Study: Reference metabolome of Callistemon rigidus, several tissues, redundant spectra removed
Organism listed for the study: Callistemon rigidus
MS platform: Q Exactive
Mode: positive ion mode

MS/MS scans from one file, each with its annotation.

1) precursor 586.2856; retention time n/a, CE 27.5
+++ (> 50 %)	195.1016 [C11H15O3+]
++ (15–50 %)	107.0495 [C7H7O+]	135.0805 [C9H11O+]	163.0754 [C10H11O2+]	167.0703 [C9H11O3+]
+ (≤ 15 %)	79.0549 [C6H7+]	103.0547	105.0702 [C8H9+]	180.0782	196.1051
Result: Ion C28H44NO12+, likely [M+NH4]+ of C28H40O12; structure open.

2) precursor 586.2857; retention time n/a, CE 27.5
+++ (> 50 %)	195.1015 [C11H15O3+]
++ (15–50 %)	107.0495 [C7H7O+]	163.0753 [C10H11O2+]	167.0703 [C9H11O3+]
+ (≤ 15 %)	79.0548	103.0547	105.0703	135.0805 [C9H11O+]	180.0773	196.1049
Result: Ion C28H44NO12+, likely [M+NH4]+ of C28H40O12; structure open.

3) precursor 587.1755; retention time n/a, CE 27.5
+++ (> 50 %)	181.0494 [C9H9O4+]
+ (≤ 15 %)	65.0394 [C5H5+]	81.0342 [C5H5O+]	85.0292 [C4H5O2+]	121.0284 [C7H5O2+]	140.0468	153.0184	199.0597 [C9H11O5+]	245.0808	325.0928
Result: Ion C29H31O13+, likely [M+H]+ of C29H30O13; structure open.
Structure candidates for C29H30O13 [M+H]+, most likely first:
COc1cc(C(=O)OCC2OC(Oc3cc(O)cc(C=Cc4ccc(O)c(O)c4)c3)C(O)C(O)C2O)cc(OC)c1O (in silico) (0.13)
COc1cc(C(=O)OCC2OC(Oc3cc(O)cc(C=Cc4ccc(O)cc4O)c3)C(O)C(O)C2O)cc(OC)c1O (in silico) (0.04)
not listed (0.83)

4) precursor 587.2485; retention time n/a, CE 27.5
+++ (> 50 %)	167.0702 [C9H11O3+]
+ (≤ 15 %)	106.0417	121.0651 [C8H9O+]	123.0442 [C7H7O2+]	137.0597 [C8H9O2+]	149.0596 [C9H9O2+]	151.0391 [C8H7O3+]	181.0858 [C10H13O3+]	209.0807 [C11H13O4+]	211.0963 [C11H15O4+]
Result: Composition C31H39O11+; not identified further.

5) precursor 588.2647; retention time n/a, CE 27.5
+++ (> 50 %)	153.0547 [C8H9O3+]
++ (15–50 %)	109.0290 [C6H5O2+]	151.0756 [C9H11O2+]	161.0599 [C10H9O2+]	178.0987 [C11H14O2+•]	191.0706 [C11H11O3+]	235.0969 [C13H15O4+]	315.0530	316.0550	355.1536
Result: Ion C27H42NO13+, likely [M+NH4]+ of C27H38O13; structure open.

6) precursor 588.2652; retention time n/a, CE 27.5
+++ (> 50 %)	153.0547 [C8H9O3+]
++ (15–50 %)	178.0990 [C11H14O2+•]
+ (≤ 15 %)	85.0291 [C4H5O2+]	138.0313	177.0547 [C10H9O3+]	179.0704 [C10H11O3+]	191.0705 [C11H11O3+]	329.1385	355.1544	391.1752 [C21H27O7+]
Result: Ion C27H42NO13+, likely [M+NH4]+ of C27H38O13; structure open.

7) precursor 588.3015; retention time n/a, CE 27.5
+++ (> 50 %)	121.0651 [C8H9O+]	217.1224 [C14H17O2+]	235.1331 [C14H19O3+]	253.1436 [C14H21O4+]
++ (15–50 %)	81.0706 [C6H9+]	93.0705 [C7H9+]	95.0861 [C7H11+]	107.0860 [C8H11+]	127.0392 [C6H7O3+]	147.1169 [C11H15+]
Result: Ion C28H46NO12+, likely [M+NH4]+ of C28H42O12; structure open.

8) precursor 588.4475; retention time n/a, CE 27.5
+++ (> 50 %)	93.0705 [C7H9+]	107.0860 [C8H11+]
++ (15–50 %)	57.0708 [C4H9+]	67.0550 [C5H7+]	81.0706 [C6H9+]	91.0548 [C7H7+]	95.0861 [C7H11+]	97.0289 [C5H5O2+]	127.0394 [C6H7O3+]	135.1169 [C10H15+]
Result: Ion C32H62NO8+, likely [M+NH4]+ of C32H58O8; structure open.

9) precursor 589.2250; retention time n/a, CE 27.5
+++ (> 50 %)	589.2250 [C28H38NaO12+ (precursor)]
+ (≤ 15 %)	119.0190	161.0298	167.0705 [C9H11O3+]	173.0296 [C3H9O8+]	197.0296 [C5H9O8+]	245.0504 [C6H13O10+]	263.0623	411.1410 [C21H24NaO7+]	427.1733 [C22H28NaO7+]
Result: Ion C28H38NaO12+, likely [M+Na]+ of C28H38O12; structure open.

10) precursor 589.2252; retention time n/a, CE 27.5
+++ (> 50 %)	589.2249 [C28H38NaO12+ (precursor)]
+ (≤ 15 %)	109.1017 [C8H13+]	137.0957 [C9H13O+]	138.0996	165.0912 [C10H13O2+]	167.0703 [C9H11O3+]	181.0857 [C10H13O3+]	204.0401 [C9H9NaO4+•]	426.1652 [C22H27NaO7+•]	427.1724 [C22H28NaO7+]
Result: Ion C28H38NaO12+, likely [M+Na]+ of C28H38O12; structure open.
Structure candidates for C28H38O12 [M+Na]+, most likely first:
COc1cc(C2OC(c3cc(OC)c(OC4OC(CO)C(O)C(O)C4O)c(OC)c3)C(C)C2C)cc(OC)c1O (in silico) (0.19)
C=CCC1=CC2(OC)C(C)C(c3cc(OC)c(OC4OC(CO)C(O)C(O)C4O)c(OC)c3)C(OC)(C1=O)C2O (0.03)
not listed (0.78)

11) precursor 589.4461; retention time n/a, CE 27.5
+++ (> 50 %)	179.1430 [C12H19O+]	277.2163 [C18H29O2+]
++ (15–50 %)	67.0550 [C5H7+]	79.0549 [C6H7+]	81.0706 [C6H9+]	91.0549 [C7H7+]	93.0705 [C7H9+]	95.0861 [C7H11+]	107.0860 [C8H11+]	135.1170 [C10H15+]
Result: Composition C36H61O6+; not identified further.

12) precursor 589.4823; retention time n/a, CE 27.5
+++ (> 50 %)	67.0551 [C5H7+]	79.0549 [C6H7+]	81.0706 [C6H9+]	93.0704 [C7H9+]	95.0860 [C7H11+]	589.4820 [C37H65O5+ (precursor)]
++ (15–50 %)	55.0551 [C4H7+]	69.0707 [C5H9+]	107.0859 [C8H11+]	109.1015 [C8H13+]
Result: Best ion formula, uncertain: C37H65O5+.

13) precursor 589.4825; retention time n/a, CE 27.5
+++ (> 50 %)	57.0707 [C4H9+]	67.0550 [C5H7+]	81.0706 [C6H9+]	91.0547 [C7H7+]	93.0703 [C7H9+]	95.0860 [C7H11+]	105.0703 [C8H9+]	119.0857 [C9H11+]	259.2055 [C18H27O+]	313.2735 [C19H37O3+]
Result: Ion C37H65O5+; neutral C37H64O5, RDBE 6; structure open.

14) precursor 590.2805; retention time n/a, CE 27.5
+++ (> 50 %)	137.0961 [C9H13O+]	165.0911 [C10H13O2+]	167.0703 [C9H11O3+]
++ (15–50 %)	67.0550 [C5H7+]	81.0341 [C5H5O+]	109.1015 [C8H13+]	211.0968 [C11H15O4+]	309.1331 [C16H21O6+]
+ (≤ 15 %)	109.0288 [C6H5O2+]	327.1443 [C16H23O7+]
Result: Ion C27H44NO13+, likely [M+NH4]+ of C27H40O13; structure open.

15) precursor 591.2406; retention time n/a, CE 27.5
+++ (> 50 %)	591.2406 [C28H40NaO12+ (precursor)]
++ (15–50 %)	189.0522 [C9H10NaO3+]
+ (≤ 15 %)	203.0678 [C10H12NaO3+]	217.0835 [C11H14NaO3+]	233.0787 [C11H14NaO4+]	234.0861 [C11H15NaO4+•]	247.0949 [C12H16NaO4+]	365.1206 [C16H22NaO8+]	379.1361 [C17H24NaO8+]	429.1885 [C22H30NaO7+]
Result: Ion C28H40NaO12+, likely [M+Na]+ of C28H40O12; structure open.

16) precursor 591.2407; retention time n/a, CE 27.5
+++ (> 50 %)	591.2408 [C28H40NaO12+ (precursor)]
++ (15–50 %)	189.0522 [C9H10NaO3+]	365.1205 [C16H22NaO8+]
+ (≤ 15 %)	203.0680 [C10H12NaO3+]	217.0834 [C11H14NaO3+]	233.0783 [C11H14NaO4+]	234.0861 [C11H15NaO4+•]	247.0939 [C12H16NaO4+]	379.1360 [C17H24NaO8+]	429.1884 [C22H30NaO7+]
Result: Ion C28H40NaO12+, likely [M+Na]+ of C28H40O12; structure open.

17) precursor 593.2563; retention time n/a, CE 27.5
+++ (> 50 %)	593.2562 [C28H42NaO12+ (precursor)]
+ (≤ 15 %)	137.0599 [C8H9O2+]	223.0948 [C10H16NaO4+]	367.1357 [C16H24NaO8+]	385.1458
Result: Composition C28H42NaO12+; not identified further.

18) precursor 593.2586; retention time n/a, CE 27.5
+++ (> 50 %)	135.0804 [C9H11O+]	153.0546 [C8H9O3+]	185.0807 [C9H13O4+]
++ (15–50 %)	83.0497 [C5H7O+]	107.0858 [C8H11+]	125.0598 [C7H9O2+]	154.0621 [C8H10O3+•]	163.0752 [C10H11O2+]	219.1376 [C14H19O2+]	247.1323 [C15H19O3+]
Result: Composition C30H41O12+; not identified further.

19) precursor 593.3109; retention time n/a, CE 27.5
+++ (> 50 %)	105.0703 [C8H9+]	133.1013 [C10H13+]
++ (15–50 %)	67.0550 [C5H7+]	91.0548 [C7H7+]	95.0861 [C7H11+]	197.0807 [C10H13O4+]	197.0967 [C14H13O+]	237.1483 [C14H21O3+]	309.1485 [C20H21O3+]	425.1958 [C25H29O6+]
Result: Best ion formula, uncertain: C35H45O8+.

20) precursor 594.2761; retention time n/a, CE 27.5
+++ (> 50 %)	195.1016 [C11H15O3+]
++ (15–50 %)	85.0290 [C4H5O2+]	154.0624 [C8H10O3+•]	163.0752 [C10H11O2+]	180.0781 [C10H12O3+•]
+ (≤ 15 %)	69.0343 [C4H5O+]	97.0289 [C5H5O2+]	127.0392 [C6H7O3+]	145.0495 [C6H9O4+]	253.1434 [C14H21O4+]
Result: Ion C26H44NO14+, likely [M+NH4]+ of C26H40O14; structure open.

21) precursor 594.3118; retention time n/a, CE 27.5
+++ (> 50 %)	178.0499 [C9H8NO3+]	206.0449 [C10H8NO4+]
++ (15–50 %)	85.0290 [C4H5O2+]	145.0496 [C6H9O4+]	165.1275 [C11H17O+]	183.1381 [C11H19O2+]
+ (≤ 15 %)	81.0705 [C6H9+]	95.0861 [C7H11+]	107.0860 [C8H11+]	235.1693 [C15H23O2+]
Result: Composition C27H48NO13+; not identified further.

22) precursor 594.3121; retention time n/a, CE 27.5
+++ (> 50 %)	85.0291 [C4H5O2+]	183.1380 [C11H19O2+]
++ (15–50 %)	81.0705 [C6H9+]	95.0861 [C7H11+]	97.0289 [C5H5O2+]	127.0392 [C6H7O3+]	133.1013 [C10H13+]	145.0496 [C6H9O4+]	165.1275 [C11H17O+]	235.1691 [C15H23O2+]
Result: Ion C27H48NO13+, likely [M+NH4]+ of C27H44O13; structure open.

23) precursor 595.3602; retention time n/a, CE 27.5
+++ (> 50 %)	595.3605 [C34H52NaO7+ (precursor)]
+ (≤ 15 %)	67.0550 [C5H7+]	81.0706 [C6H9+]	93.0704 [C7H9+]	95.0862 [C7H11+]	105.0703 [C8H9+]	107.0856 [C8H11+]	119.0856 [C9H11+]	121.1018 [C9H13+]	577.4673
Result: Ion C34H52NaO7+, likely [M+Na]+ of C34H52O7; structure open. Class: Prenol lipids.

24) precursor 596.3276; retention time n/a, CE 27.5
+++ (> 50 %)	105.0703 [C8H9+]	133.1013 [C10H13+]	143.1068 [C8H15O2+]	219.1745 [C15H23O+]
++ (15–50 %)	71.0499 [C4H7O+]	81.0706 [C6H9+]	107.0859 [C8H11+]	125.0963 [C8H13O+]	147.1169 [C11H15+]	167.1432 [C11H19O+]
Result: Ion C27H50NO13+, likely [M+NH4]+ of C27H46O13; structure open.

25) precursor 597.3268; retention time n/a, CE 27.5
+++ (> 50 %)	133.1012 [C10H13+]	151.1117 [C10H15O+]	191.1430 [C13H19O+]
++ (15–50 %)	95.0860 [C7H11+]	107.0859 [C8H11+]	121.1015 [C9H13+]	137.0962 [C9H13O+]	167.0702 [C9H11O3+]	209.1536 [C13H21O2+]	227.1275 [C12H19O4+]
Result: Composition C31H49O11+; not identified further.

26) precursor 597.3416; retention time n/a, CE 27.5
+++ (> 50 %)	93.0704 [C7H9+]	133.1012 [C10H13+]	211.0965 [C11H15O4+]
++ (15–50 %)	81.0705 [C6H9+]	91.0548 [C7H7+]	105.0703 [C8H9+]	153.0547 [C8H9O3+]	193.0860 [C11H13O3+]	237.1484 [C14H21O3+]	597.3405 [C35H49O8+ (precursor)]
Result: Best ion formula, uncertain: C35H49O8+.

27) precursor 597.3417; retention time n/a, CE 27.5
+++ (> 50 %)	93.0704 [C7H9+]	133.1013 [C10H13+]	135.1169 [C10H15+]	237.1484 [C14H21O3+]
++ (15–50 %)	79.0549 [C6H7+]	105.0703 [C8H9+]	107.0859 [C8H11+]	197.0808 [C10H13O4+]	519.2742 [C32H39O6+ (C3H10O2 lost)]	597.3428 [C35H49O8+ (precursor)]
Result: C35H49O8+ fits the precursor and fragments; [M+H]+ of C35H48O8. Structure not assigned.

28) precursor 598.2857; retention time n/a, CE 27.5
+++ (> 50 %)	167.0704 [C9H11O3+]	181.0859 [C10H13O3+]	201.0910 [C13H13O2+]	216.1142 [C14H16O2+•]	247.1328 [C15H19O3+]
++ (15–50 %)	173.0960 [C12H13O+]	195.1019 [C11H15O3+]	233.1171 [C14H17O3+]	251.1280 [C14H19O4+]	265.1434 [C15H21O4+]
Result: Ion C29H44NO12+, likely [M+NH4]+ of C29H40O12; structure open.

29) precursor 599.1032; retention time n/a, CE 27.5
+++ (> 50 %)	121.0286 [C7H5O2+]
+ (≤ 15 %)	65.0394	97.0288	122.0318	137.0234 [C7H5O3+]	235.0599	279.0497 [C13H11O7+]	297.0603 [C13H13O8+]	301.0706 [C16H13O6+]	303.0496 [C15H11O7+]
Result: Composition C28H23O15+; not identified further. Class: Flavonoids.

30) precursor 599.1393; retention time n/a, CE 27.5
+++ (> 50 %)	151.0391 [C8H7O3+]	287.0549 [C15H11O6+]
+ (≤ 15 %)	65.0395	121.0287 [C7H5O2+]	137.0234	141.0545	152.0423	153.0182 [C7H5O4+]	288.0580	313.0916 [C14H17O8+]
Result: Composition C29H27O14+; not identified further.
